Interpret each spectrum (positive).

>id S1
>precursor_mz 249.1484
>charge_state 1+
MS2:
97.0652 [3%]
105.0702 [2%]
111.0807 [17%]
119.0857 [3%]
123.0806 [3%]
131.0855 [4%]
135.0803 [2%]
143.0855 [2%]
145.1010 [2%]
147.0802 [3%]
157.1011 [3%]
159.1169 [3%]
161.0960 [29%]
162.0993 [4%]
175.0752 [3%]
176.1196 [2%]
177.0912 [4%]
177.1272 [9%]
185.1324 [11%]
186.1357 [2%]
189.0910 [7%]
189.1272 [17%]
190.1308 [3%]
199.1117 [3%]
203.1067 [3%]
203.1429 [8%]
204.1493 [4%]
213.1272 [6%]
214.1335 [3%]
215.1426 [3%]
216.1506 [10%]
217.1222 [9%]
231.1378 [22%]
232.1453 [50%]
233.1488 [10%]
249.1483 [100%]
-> Composition C15H21O3+; not identified further. Observed at 4.0 min.
Assigned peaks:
- 97.0652 C6H9O+
- 105.0702 C8H9+
- 111.0807 C7H11O+
- 119.0857 C9H11+
- 123.0806 C8H11O+
- 131.0855 C10H11+
- 135.0803 C9H11O+
- 143.0855 C11H11+
- 147.0802 C10H11O+
- 157.1011 C12H13+ (loss of C3H8O3)
- 159.1169 C12H15+ (loss of C3H6O3)
- 161.0960 C11H13O+ (loss of C4H8O2)
- 175.0752 C11H11O2+ (loss of C4H10O)
- 177.0912 C11H13O2+ (loss of C4H8O)
- 177.1272 C12H17O+ (loss of C3H4O2)
- 185.1324 C14H17+ (loss of CH2O2 + H2O)
- 189.0910 C12H13O2+ (loss of C3H8O)
- 189.1272 C13H17O+ (loss of C2H4O2)
- 199.1117 C14H15O+ (loss of CH6O2)
- 203.1067 C13H15O2+ (loss of C2H6O)
- 203.1429 C14H19O+ (loss of CH2O2)
- 213.1272 C15H17O+ (loss of 2 H2O)
- 217.1222 C14H17O2+ (loss of CH4O)
- 231.1378 C15H19O2+ (loss of H2O)
- 232.1453 C15H20O2+•
- 249.1483 C15H21O3+ (precursor)

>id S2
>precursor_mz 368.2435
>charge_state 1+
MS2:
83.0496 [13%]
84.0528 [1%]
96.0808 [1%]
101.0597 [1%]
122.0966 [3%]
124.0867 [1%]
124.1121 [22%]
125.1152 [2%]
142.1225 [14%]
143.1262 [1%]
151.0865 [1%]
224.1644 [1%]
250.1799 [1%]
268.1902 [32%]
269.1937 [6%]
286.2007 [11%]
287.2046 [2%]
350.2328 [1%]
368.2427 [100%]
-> Tentative composition C20H34NO5+. Observed at 3.0 min.
Chance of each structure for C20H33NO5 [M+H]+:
- CC=C(C)C(=O)OC(C)C(O)(C(=O)OCC1CCN2CCCC12)C(C)C (0.19)
- other (0.81)
Assigned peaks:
- 83.0496 C5H7O+
- 122.0966 C8H12N+
- 124.1121 C8H14N+
- 142.1225 C8H16NO+
- 268.1902 C15H26NO3+
- 286.2007 C15H28NO4+ (loss of C5H6O)
- 350.2328 C20H32NO4+ (loss of H2O)
- 368.2427 C20H34NO5+ (precursor)

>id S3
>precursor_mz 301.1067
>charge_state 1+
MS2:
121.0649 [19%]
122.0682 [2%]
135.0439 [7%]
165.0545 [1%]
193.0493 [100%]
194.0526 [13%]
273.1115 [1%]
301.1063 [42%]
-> Composition C17H17O5+; not identified further. Observed at 4.2 min.
Assigned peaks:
- 121.0649 C8H9O+
- 135.0439 C8H7O2+
- 193.0493 C10H9O4+
- 301.1063 C17H17O5+ (precursor)

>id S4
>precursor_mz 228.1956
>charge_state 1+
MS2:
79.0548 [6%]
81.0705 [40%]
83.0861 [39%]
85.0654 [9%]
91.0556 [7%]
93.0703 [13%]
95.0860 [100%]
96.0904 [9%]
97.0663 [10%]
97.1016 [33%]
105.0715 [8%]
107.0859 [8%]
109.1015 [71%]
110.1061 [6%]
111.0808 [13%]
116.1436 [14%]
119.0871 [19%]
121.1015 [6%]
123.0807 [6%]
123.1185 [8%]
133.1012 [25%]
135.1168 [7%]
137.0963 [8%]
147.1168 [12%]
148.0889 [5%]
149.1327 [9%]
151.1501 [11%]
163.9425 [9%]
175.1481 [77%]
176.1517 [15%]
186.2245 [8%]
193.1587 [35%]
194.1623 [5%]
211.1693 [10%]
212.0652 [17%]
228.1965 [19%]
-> Composition C13H26NO2+; not identified further. Observed at 4.1 min.
Assigned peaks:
- 79.0548 C6H7+
- 81.0705 C6H9+
- 83.0861 C6H11+
- 85.0654 C5H9O+
- 93.0703 C7H9+
- 95.0860 C7H11+
- 97.1016 C7H13+
- 107.0859 C8H11+
- 109.1015 C8H13+
- 111.0808 C7H11O+
- 116.1436 C7H18N+
- 121.1015 C9H13+
- 123.0807 C8H11O+
- 133.1012 C10H13+ (loss of C3H13NO2)
- 135.1168 C10H15+ (loss of C3H11NO2)
- 147.1168 C11H15+ (loss of C2H11NO2)
- 149.1327 C11H17+ (loss of C2H9NO2)
- 175.1481 C13H19+ (loss of 2 H2O + NH3)
- 193.1587 C13H21O+ (loss of H2O + NH3)
- 211.1693 C13H23O2+ (loss of NH3)
- 228.1965 C13H26NO2+ (precursor)

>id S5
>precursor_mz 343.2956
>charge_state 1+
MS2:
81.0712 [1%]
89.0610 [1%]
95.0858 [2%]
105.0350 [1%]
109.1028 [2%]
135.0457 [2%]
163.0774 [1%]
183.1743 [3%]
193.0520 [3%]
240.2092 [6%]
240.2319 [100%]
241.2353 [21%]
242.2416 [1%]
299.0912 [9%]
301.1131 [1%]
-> Composition C19H39N2O3+; not identified further. Class: Carboxylic acids and derivatives. Observed at 4.2 min.
Assigned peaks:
- 240.2319 C15H30NO+

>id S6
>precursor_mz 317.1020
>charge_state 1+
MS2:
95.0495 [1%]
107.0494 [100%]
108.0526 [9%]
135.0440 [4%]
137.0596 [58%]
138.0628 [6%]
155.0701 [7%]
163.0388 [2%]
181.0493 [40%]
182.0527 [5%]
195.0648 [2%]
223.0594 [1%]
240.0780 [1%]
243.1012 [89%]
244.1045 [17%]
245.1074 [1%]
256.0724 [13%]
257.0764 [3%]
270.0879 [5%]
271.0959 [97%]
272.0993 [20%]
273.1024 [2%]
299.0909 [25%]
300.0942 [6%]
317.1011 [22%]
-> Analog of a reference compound (COc1cc(OC)c2c(c1)OC(c1ccc(OC)c(OC)c1)C(=O)C2O); mass difference -44.0262, -C2H4O. Ion C17H17O6+, neutral C17H16O6. The formula is firmer than the structure. Observed at 3.4 min.
Assigned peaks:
- 95.0495 C6H7O+
- 107.0494 C7H7O+
- 135.0440 C8H7O2+
- 137.0596 C8H9O2+
- 155.0701 C8H11O3+
- 163.0388 C9H7O3+
- 181.0493 C9H9O4+
- 195.0648 C10H11O4+
- 223.0594 C11H11O5+ (loss of C6H6O)
- 243.1012 C15H15O3+ (loss of C2H2O3)
- 256.0724 C15H12O4+•
- 271.0959 C16H15O4+ (loss of CH2O2)
- 299.0909 C17H15O5+ (loss of H2O)
- 317.1011 C17H17O6+ (precursor)

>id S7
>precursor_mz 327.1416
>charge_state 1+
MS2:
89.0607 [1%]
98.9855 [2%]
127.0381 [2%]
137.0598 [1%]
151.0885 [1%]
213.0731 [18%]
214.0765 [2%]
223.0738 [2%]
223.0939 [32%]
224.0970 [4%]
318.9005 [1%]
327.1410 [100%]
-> Ion C14H24NaO7+, likely [M+Na]+ of C14H24O7; structure open. Observed at 3.6 min.
Chance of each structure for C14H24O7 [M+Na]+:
- CCOC(=O)CC(C)OC(=O)CC(C)OC(=O)CC(C)O (0.35)
- other (0.65)
Assigned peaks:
- 213.0731 C8H14NaO5+
- 223.0939 C10H16NaO4+
- 327.1410 C14H24NaO7+ (precursor)

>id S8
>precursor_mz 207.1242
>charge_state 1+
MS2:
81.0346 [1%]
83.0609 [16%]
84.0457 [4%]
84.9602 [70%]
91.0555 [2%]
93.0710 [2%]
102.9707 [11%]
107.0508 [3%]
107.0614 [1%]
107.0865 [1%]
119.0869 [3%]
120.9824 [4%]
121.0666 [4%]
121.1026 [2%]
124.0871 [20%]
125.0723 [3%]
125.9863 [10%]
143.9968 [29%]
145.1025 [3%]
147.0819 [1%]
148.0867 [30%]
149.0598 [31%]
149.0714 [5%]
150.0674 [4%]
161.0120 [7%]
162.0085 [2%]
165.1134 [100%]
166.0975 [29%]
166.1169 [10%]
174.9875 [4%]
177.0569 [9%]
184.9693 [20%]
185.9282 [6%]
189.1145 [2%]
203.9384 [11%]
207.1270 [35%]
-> Composition C10H15N4O+; not identified further. Observed at 2.8 min.
Assigned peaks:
- 83.0609 C4H7N2+
- 124.0871 C6H10N3+ (loss of C4H5NO)
- 148.0867 C8H10N3+ (loss of C2H5NO)
- 149.0714 C8H9N2O+ (loss of C2H6N2)
- 150.0674 C7H8N3O+ (loss of C3H7N)
- 165.1134 C8H13N4+ (loss of C2H2O)
- 166.0975 C8H12N3O+ (loss of C2H3N)

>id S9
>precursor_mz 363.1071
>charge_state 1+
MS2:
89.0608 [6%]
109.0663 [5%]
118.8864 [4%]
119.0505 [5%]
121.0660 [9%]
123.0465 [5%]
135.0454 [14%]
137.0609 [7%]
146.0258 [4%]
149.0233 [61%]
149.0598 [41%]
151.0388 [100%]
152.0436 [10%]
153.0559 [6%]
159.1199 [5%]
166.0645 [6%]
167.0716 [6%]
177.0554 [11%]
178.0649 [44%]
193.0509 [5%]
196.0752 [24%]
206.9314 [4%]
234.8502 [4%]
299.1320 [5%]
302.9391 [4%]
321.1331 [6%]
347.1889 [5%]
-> Ion C18H19O8+, likely [M+H]+ of C18H18O8; structure open. Observed at 2.7 min.
Chance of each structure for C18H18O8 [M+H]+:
- COc1cc(C(=O)C(CO)Oc2ccc(C(=O)O)cc2OC)ccc1O (in silico) (0.21)
- other (0.79)
Assigned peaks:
- 89.0608 C4H9O2+
- 121.0660 C8H9O+
- 137.0609 C8H9O2+
- 149.0233 C8H5O3+
- 149.0598 C9H9O2+
- 151.0388 C8H7O3+
- 153.0559 C8H9O3+
- 177.0554 C10H9O3+
- 193.0509 C10H9O4+

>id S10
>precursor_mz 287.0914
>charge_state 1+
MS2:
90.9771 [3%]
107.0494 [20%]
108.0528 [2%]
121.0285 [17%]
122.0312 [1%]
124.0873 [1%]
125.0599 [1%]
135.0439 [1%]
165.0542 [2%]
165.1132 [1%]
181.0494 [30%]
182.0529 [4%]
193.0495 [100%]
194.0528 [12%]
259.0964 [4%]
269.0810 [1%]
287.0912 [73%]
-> Ion C16H15O5+, likely [M+H]+ of C16H14O5; structure open. Observed at 3.4 min.
Assigned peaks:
- 107.0494 C7H7O+
- 121.0285 C7H5O2+
- 181.0494 C9H9O4+
- 193.0495 C10H9O4+ (loss of C6H6O)
- 287.0912 C16H15O5+ (precursor)

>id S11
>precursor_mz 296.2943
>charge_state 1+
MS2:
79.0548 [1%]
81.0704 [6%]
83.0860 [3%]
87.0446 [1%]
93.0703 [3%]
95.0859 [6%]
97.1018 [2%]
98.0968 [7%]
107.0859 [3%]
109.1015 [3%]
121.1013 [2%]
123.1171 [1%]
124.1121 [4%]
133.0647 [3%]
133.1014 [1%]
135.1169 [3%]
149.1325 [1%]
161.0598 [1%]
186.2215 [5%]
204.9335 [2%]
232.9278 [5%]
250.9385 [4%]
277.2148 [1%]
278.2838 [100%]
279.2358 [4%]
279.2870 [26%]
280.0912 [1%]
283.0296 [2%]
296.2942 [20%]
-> Ion C19H38NO+, likely [M+H]+ of C19H37NO; structure open. Observed at 4.3 min.
Chance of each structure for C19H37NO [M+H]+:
- 1-(1-aminocyclohexyl)tridecan-1-one, CCCCCCCCCCCCC(=O)C1(N)CCCCC1 (0.15)
- 1-(azepan-2-yl)tridecan-1-one, CCCCCCCCCCCCC(=O)C1CCCCCN1 (0.04)
- other (0.81)
Assigned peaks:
- 81.0704 C6H9+
- 95.0859 C7H11+
- 98.0968 C6H12N+
- 186.2215 C12H28N+
- 278.2838 C19H36N+ (loss of H2O)
- 296.2942 C19H38NO+ (precursor)

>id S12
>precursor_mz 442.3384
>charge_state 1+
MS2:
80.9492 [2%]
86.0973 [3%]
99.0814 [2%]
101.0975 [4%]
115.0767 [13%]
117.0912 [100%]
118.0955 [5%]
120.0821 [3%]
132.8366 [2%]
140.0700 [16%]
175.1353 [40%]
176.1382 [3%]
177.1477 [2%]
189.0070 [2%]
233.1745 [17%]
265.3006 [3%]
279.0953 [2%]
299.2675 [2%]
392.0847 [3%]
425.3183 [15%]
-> Composition C21H48NO8+; not identified further. Observed at 3.5 min.
Assigned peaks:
- 117.0912 C6H13O2+
- 175.1353 C12H17N+•
- 233.1745 C12H25O4+

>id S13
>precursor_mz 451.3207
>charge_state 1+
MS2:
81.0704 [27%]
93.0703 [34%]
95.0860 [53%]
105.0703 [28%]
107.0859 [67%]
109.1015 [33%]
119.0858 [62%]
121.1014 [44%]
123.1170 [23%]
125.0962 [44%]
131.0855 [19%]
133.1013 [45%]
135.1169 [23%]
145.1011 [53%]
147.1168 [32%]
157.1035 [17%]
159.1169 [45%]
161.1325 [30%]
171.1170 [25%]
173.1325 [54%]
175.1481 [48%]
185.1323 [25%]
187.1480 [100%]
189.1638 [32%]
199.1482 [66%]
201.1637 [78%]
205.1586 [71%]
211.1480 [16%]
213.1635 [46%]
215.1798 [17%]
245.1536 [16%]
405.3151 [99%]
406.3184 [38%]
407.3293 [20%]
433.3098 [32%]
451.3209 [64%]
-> Composition C30H43O3+; not identified further. Observed at 4.0 min.
Assigned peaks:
- 81.0704 C6H9+
- 93.0703 C7H9+
- 95.0860 C7H11+
- 105.0703 C8H9+
- 107.0859 C8H11+
- 109.1015 C8H13+
- 119.0858 C9H11+
- 121.1014 C9H13+
- 123.1170 C9H15+
- 125.0962 C8H13O+
- 131.0855 C10H11+
- 133.1013 C10H13+
- 135.1169 C10H15+
- 145.1011 C11H13+
- 147.1168 C11H15+
- 159.1169 C12H15+
- 161.1325 C12H17+
- 171.1170 C13H15+
- 173.1325 C13H17+
- 175.1481 C13H19+
- 185.1323 C14H17+
- 187.1480 C14H19+
- 189.1638 C14H21+
- 199.1482 C15H19+
- 201.1637 C15H21+
- 205.1586 C14H21O+
- 211.1480 C16H19+
- 213.1635 C16H21+
- 215.1798 C16H23+
- 245.1536 C16H21O2+
- 405.3151 C29H41O+ (loss of CH2O2)
- 407.3293 C29H43O+ (loss of CO2)
- 433.3098 C30H41O2+ (loss of H2O)
- 451.3209 C30H43O3+ (precursor)

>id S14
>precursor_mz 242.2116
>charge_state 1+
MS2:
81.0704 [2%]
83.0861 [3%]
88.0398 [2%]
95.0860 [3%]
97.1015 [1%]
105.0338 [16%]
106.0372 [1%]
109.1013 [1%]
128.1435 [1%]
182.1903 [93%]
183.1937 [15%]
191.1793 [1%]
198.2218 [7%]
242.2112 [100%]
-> Ion C14H28NO2+, likely [M+H]+ of C14H27NO2; structure open. Observed at 3.6 min.
Assigned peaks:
- 182.1903 C12H24N+ (loss of C2H4O2)
- 198.2218 C13H28N+ (loss of CO2)
- 242.2112 C14H28NO2+ (precursor)

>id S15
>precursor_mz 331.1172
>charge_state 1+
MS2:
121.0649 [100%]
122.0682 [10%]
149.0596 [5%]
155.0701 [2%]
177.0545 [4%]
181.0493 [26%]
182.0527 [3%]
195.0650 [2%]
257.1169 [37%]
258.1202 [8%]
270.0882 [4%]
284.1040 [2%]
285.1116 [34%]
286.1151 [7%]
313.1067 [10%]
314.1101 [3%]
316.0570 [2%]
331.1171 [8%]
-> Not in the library, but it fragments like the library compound (COc1cc(OC)c2c(c1)OC(c1ccc(OC)c(OC)c1)C(=O)C2O) offset by -30.0106 = -CH2O. Likely C18H18O6, observed as [M+H]+. The link is tentative. Observed at 4.1 min.
Assigned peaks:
- 121.0649 C8H9O+
- 149.0596 C9H9O2+
- 155.0701 C8H11O3+
- 177.0545 C10H9O3+
- 181.0493 C9H9O4+
- 195.0650 C10H11O4+
- 257.1169 C16H17O3+ (loss of C2H2O3)
- 285.1116 C17H17O4+ (loss of CH2O2)
- 313.1067 C18H17O5+ (loss of H2O)
- 331.1171 C18H19O6+ (precursor)

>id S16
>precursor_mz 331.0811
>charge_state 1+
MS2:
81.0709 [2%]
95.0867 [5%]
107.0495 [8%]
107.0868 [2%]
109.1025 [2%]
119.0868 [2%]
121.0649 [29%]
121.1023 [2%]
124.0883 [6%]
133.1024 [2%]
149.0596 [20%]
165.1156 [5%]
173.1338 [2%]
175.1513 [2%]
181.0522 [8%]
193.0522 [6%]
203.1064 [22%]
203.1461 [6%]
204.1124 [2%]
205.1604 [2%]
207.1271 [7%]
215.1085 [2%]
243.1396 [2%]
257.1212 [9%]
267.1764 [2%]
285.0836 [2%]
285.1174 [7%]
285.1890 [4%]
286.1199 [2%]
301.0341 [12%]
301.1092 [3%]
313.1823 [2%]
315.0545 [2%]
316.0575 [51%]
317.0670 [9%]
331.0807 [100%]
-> Composition C17H15O7+; not identified further. Observed at 4.2 min.
Assigned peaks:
- 81.0709 C6H9+
- 107.0495 C7H7O+
- 121.0649 C8H9O+
- 149.0596 C9H9O2+
- 301.0341 C15H9O7+ (loss of C2H6)
- 316.0575 C16H12O7+•
- 317.0670 C16H13O7+ (loss of CH2)
- 331.0807 C17H15O7+ (precursor)

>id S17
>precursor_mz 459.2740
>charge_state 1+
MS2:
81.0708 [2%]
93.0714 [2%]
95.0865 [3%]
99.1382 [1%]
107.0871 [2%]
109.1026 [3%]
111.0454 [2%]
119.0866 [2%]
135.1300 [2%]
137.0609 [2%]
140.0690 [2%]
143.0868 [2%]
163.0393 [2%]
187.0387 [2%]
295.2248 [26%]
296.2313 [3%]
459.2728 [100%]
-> Ion C25H40NaO6+, likely [M+Na]+ of C25H40O6; structure open. Observed at 4.0 min.
Assigned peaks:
- 81.0708 C6H9+
- 95.0865 C7H11+
- 119.0866 C9H11+
- 137.0609 C8H9O2+
- 163.0393 C9H7O3+
- 187.0387 C11H7O3+
- 295.2248 C16H32NaO3+
- 459.2728 C25H40NaO6+ (precursor)

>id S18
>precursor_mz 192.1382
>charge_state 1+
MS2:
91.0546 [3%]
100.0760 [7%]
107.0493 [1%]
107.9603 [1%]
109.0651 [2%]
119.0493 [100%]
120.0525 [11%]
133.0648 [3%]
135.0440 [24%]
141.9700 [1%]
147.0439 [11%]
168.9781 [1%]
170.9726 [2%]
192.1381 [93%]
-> Composition C12H18NO+; not identified further. Observed at 3.8 min.
Assigned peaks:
- 100.0760 C5H10NO+ (loss of C7H8)
- 119.0493 C8H7O+ (loss of C4H11N)
- 192.1381 C12H18NO+ (precursor)

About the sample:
Species named by the depositors: Homo sapiens
Instrument: Q Exactive
Study design: Soil collected beneath the left hip of two human corpses in a forensic decomposition study was sampled at multiple time points after placement. The design follows soil metabolite changes over days of decomposition, including before and after rupture.
Preparation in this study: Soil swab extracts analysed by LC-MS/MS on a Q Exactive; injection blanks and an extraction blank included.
Sample metadata: setting: pine forest; treatment: corpse decomposition; time: 6 days since placement; health: post rupture; material: soil beneath corpse left hip
Project: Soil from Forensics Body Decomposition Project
